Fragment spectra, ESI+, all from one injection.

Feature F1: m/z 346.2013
346.196 / 7
308.858 / 4
299.835 / 4
278.032 / 4
224.916 / 4
224.895 / 4
214.074 / 8
209.117 / 25 "C12H17O3+"
209.095 / 6
182.084 / 6
138.091 / 18 "C8H12NO+"
137.096 / 5 "C9H13O+"
121.065 / 100 "C8H9O+"
95.086 / 22 "C7H11+"
56.024 / 3
Identity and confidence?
The ion is C20H28NO4+. Confidence 1.00. RT = 3.7 min

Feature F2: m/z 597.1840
569.189 / 10 "C22H32F3N4O8S+"
371.071 / 5
353.060 / 16
343.077 / 100
Best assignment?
Best formula C23H31F3N4O9S as [M+H]+; not identified further. RT = 2.6 min

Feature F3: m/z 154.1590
154.159 / 100 "C10H20N+ precursor"
131.974 / 39
123.916 / 6
116.965 / 6
113.964 / 37
112.112 / 18 "C7H14N+"
98.097 / 53 "C6H12N+"
96.081 / 7 "C6H10N+"
95.086 / 11 "C7H11+"
90.948 / 11
86.097 / 38 "C5H12N+"
84.081 / 30 "C5H10N+"
72.938 / 37
71.086 / 11 "C5H11+"
70.065 / 12 "C4H8N+"
69.070 / 77 "C5H9+"
56.906 / 5
56.050 / 7 "C3H6N+"
55.055 / 6 "C4H7+"
51.941 / 7
Identity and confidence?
The ion is C10H20N+. Confidence 1.00. RT = 3.1 min

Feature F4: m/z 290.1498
197.092 / 82 "C9H13N2O3+"
174.859 / 5
174.055 / 14 "C10H8NO2+"
155.082 / 35 "C7H11N2O2+"
127.087 / 100 "C6H11N2O+"
99.092 / 10 "C5H11N2+"
94.066 / 7 "C6H8N+"
88.096 / 4
85.041 / 6 "C3H5N2O+"
68.081 / 5
51.906 / 5
What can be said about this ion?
C15H20N3O3+; most likely C15H19N3O3 as [M+H]+. No structure assigned. Confidence 0.96. RT = 3.0 min

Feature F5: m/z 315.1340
305.117 / 10
283.108 / 100 "C16H15N2O3+"
267.751 / 4
265.095 / 7
247.086 / 8 "C16H11N2O+"
239.081 / 13
235.087 / 5 "C15H11N2O+"
224.900 / 8
211.086 / 17 "C13H11N2O+"
185.070 / 14 "C11H9N2O+"
What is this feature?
C17H19N2O4+; most likely C17H18N2O4 as [M+H]+. No structure assigned. Class: Harmala alkaloids. Confidence 0.98. RT = 2.6 min.
Possible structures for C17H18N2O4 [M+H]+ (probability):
COC(CC(=O)c1nccc2c1[nH]c1ccccc12)C(O)CO (in silico) (0.18)
something else (0.82)

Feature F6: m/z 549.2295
549.229 / 100 "C23H28F3N10O3+ precursor"
531.218 / 22 "C23H26F3N10O2+"
513.206 / 10 "C23H25F2N9O3+•"
503.223 / 9 "C22H26F3N10O+"
485.211 / 11
476.216 / 3
457.218 / 4
386.167 / 4
372.150 / 2
368.157 / 4
341.083 / 3 "C10H8F3N10O+"
340.160 / 4 "C12H21F3N5O3+"
323.118 / 10
323.081 / 3
305.108 / 7
277.115 / 2
61.024 / 4
Which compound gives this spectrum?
Formula C23H27F3N10O3 ([M+H]+), rings plus double bonds: 14. No structure assigned. RT = 2.6 min

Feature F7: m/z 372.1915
372.192 / 5 "C20H26N3O4+ precursor"
275.139 / 14 "C15H19N2O3+"
257.128 / 19 "C15H17N2O2+"
250.086 / 6
229.134 / 25 "C14H17N2O+"
224.928 / 3
224.903 / 4
201.139 / 71 "C13H17N2+"
147.899 / 3
132.081 / 100 "C9H10N+"
128.071 / 63 "C6H10NO2+"
100.076 / 4 "C5H10NO+"
91.058 / 4
84.081 / 10 "C5H10N+"
70.066 / 20 "C4H8N+"
Identity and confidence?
C20H26N3O4+; most likely C20H25N3O4 as [M+H]+. No structure assigned. Class: Carboxylic acids and derivatives. Confidence 0.94. RT = 2.6 min

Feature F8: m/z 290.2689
290.269 / 100 "C16H36NO3+ precursor"
272.258 / 41 "C16H34NO2+"
254.248 / 6 "C16H32NO+"
228.231 / 1
221.179 / 1
118.086 / 6 "C5H12NO2+"
106.087 / 10 "C4H12NO2+"
102.092 / 5 "C5H12NO+"
97.101 / 2
88.076 / 12 "C4H10NO+"
83.086 / 3 "C6H11+"
70.066 / 7 "C4H8N+"
69.070 / 7 "C5H9+"
55.055 / 5 "C4H7+"
What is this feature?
C16H36NO3+; most likely C16H35NO3 as [M+H]+. No structure assigned. Class: Organonitrogen compounds. Confidence 0.99. RT = 3.1 min.
Possible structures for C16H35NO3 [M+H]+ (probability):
1-[bis(2-hydroxyethyl)amino]dodecan-2-ol, CCCCCCCCCCC(O)CN(CCO)CCO (0.14)
something else (0.86)

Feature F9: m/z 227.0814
227.081 / 100 "C13H11N2O2+ precursor"
219.774 / 5
219.025 / 27
210.055 / 31 "C13H8NO2+"
199.086 / 23 "C12H11N2O+"
182.060 / 21 "C12H8NO+"
171.091 / 20 "C11H11N2+"
164.810 / 5
132.044 / 37 "C8H6NO+"
90.977 / 6
86.097 / 31
67.054 / 4 "C5H7+"
What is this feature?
The ion is C13H11N2O2+. Confidence 0.99. RT = 2.9 min

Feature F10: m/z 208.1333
208.132 / 7 "C12H18NO2+ precursor"
190.122 / 9 "C12H16NO+"
184.969 / 11
138.091 / 20 "C8H12NO+"
122.096 / 6 "C8H12N+"
121.065 / 100 "C8H9O+"
105.070 / 19 "C8H9+"
71.050 / 3
What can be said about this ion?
The ion is C12H18NO2+. Class: Phenols. Confidence 1.00. RT = 2.7 min

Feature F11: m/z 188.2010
188.201 / 25 "C11H26NO+ precursor"
167.055 / 67
151.011 / 3
149.045 / 14
76.076 / 100 "C3H10NO+"
71.086 / 46 "C5H11+"
58.066 / 86 "C3H8N+"
57.071 / 39 "C4H9+"
Identity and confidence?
C11H26NO+; most likely C11H25NO as [M+H]+. No structure assigned. Confidence 0.99. RT = 3.8 min.
Possible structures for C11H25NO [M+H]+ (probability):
CCCCC(CC)COCCCN (0.26)
3-(octan-3-ylamino)propan-1-ol, CCCCCC(CC)NCCCO (0.12)
CCCCCC(CC)NCC(C)O (in silico) (0.09)
something else (0.53)

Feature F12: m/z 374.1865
374.186 / 100 "C23H24N3O2+ precursor"
318.161 / 11 "C20H20N3O+"
301.134 / 24 "C20H17N2O+"
288.126 / 2
286.108 / 3
273.139 / 2 "C19H17N2+"
224.846 / 3
202.140 / 2
188.070 / 2
183.091 / 3
182.084 / 6 "C12H10N2+•"
102.957 / 2
Best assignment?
C23H24N3O2+; most likely C23H23N3O2 as [M+H]+. No structure assigned. Confidence 0.94. RT = 3.7 min

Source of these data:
Source: Bacillus subtilis
Acquired on: Q Exactive HF
Preparation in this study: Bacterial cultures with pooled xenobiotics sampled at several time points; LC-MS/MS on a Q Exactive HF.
Method: Q Exactive HF
Time: time point 8
Dataset: 20220524 ChemProp2 Xenobiotic Metabolism Experiment 2
